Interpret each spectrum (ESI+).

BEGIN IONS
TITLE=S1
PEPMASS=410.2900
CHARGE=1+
69.0700 51 C5H9+
87.8617 36
96.0443 787 C5H6NO+
119.0855 34 C9H11+
150.9047 39
410.2904 999 C23H40NO5+ (precursor)
END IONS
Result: The ion is C23H40NO5+. RT = 4.4 min

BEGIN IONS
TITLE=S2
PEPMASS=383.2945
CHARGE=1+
81.0700 106 C6H9+
93.0699 93 C7H9+
95.0856 97 C7H11+
105.0696 508 C8H9+
107.0853 217 C8H11+
109.1009 85 C8H13+
119.0858 266 C9H11+
121.1011 88 C9H13+
131.0857 228 C10H11+
145.1010 206 C11H13+
147.1172 87 C11H15+
159.1170 999 C12H15+
160.1198 79
161.1326 558 C12H17+
173.1326 481 C13H17+
175.1488 93 C13H19+
213.1646 80 C16H21+
383.2939 846 C26H39O2+ (precursor)
END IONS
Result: The ion is C26H39O2+. Class: Steroids and steroid derivatives. RT = 4.6 min

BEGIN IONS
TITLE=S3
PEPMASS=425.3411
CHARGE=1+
81.0702 630 C6H9+
93.0698 448 C7H9+
95.0854 784 C7H11+
105.0699 414 C8H9+
107.0854 548 C8H11+
109.1013 501 C8H13+
119.0857 535 C9H11+
121.1013 579 C9H13+
133.1012 512 C10H13+
135.1169 377 C10H15+
147.1167 508 C11H15+
159.1169 424 C12H15+
161.1323 494 C12H17+
173.1316 501 C13H17+
175.1480 617 C13H19+
177.1640 407 C13H21+
407.3310 374 C29H43O+
425.3427 999 C29H45O2+ (precursor)
END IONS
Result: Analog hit: 24-oxocholesterol (LMST01010133) | CC(C)C(=O)CCC(C)C1CCC2C3CC=C4CC(O)CCC4(C)C3CCC12C | [M+H-H2O]+ | delta +42.0106 | +C2H2O. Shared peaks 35, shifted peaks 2. That gives C29H45O2+. The formula is firmer than the structure. RT = 5.2 min

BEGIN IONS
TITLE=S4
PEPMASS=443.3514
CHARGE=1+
81.0701 186 C6H9+
95.0854 366 C7H11+
107.0854 183 C8H11+
109.1012 247 C8H13+
119.0854 175 C9H11+
121.1011 284 C9H13+
133.1009 199 C10H13+
135.1167 185 C10H15+
147.1168 241 C11H15+
149.1325 175 C11H17+
159.1172 164 C12H15+
173.1326 140 C13H17+
175.1481 188 C13H19+
177.1638 218 C13H21+
189.1641 280 C14H21+
235.1684 160 C15H23O2+
425.3418 207 C29H45O2+
443.3524 999 C29H47O3+ (precursor)
END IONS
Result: Likely formula C29H46O3 ([M+H]+, ion C29H47O3+). RT = 5.5 min

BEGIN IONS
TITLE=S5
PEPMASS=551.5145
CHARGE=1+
55.9264 53
184.1561 63
209.0668 71
244.8730 64
267.7327 60
281.2946 242 C18H37N2+
282.2785 999 C18H36NO+
295.2734 277 C18H35N2O+
296.2580 753 C18H34NO2+
298.2268 62
299.3064 96 C18H39N2O+
313.2845 80 C18H37N2O2+
453.1612 75
464.3740 64
END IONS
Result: Ion formula probably C34H67N2O3+. RT = 9.3 min

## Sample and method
Organism: Rattus norvegicus
Instrument: Q Exactive
Material: cecum
Extract: 50% MeOH
Method: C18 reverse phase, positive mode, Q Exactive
Setting: site MI
Study: CMI - SEED - Cecum Metabolomics
Accession: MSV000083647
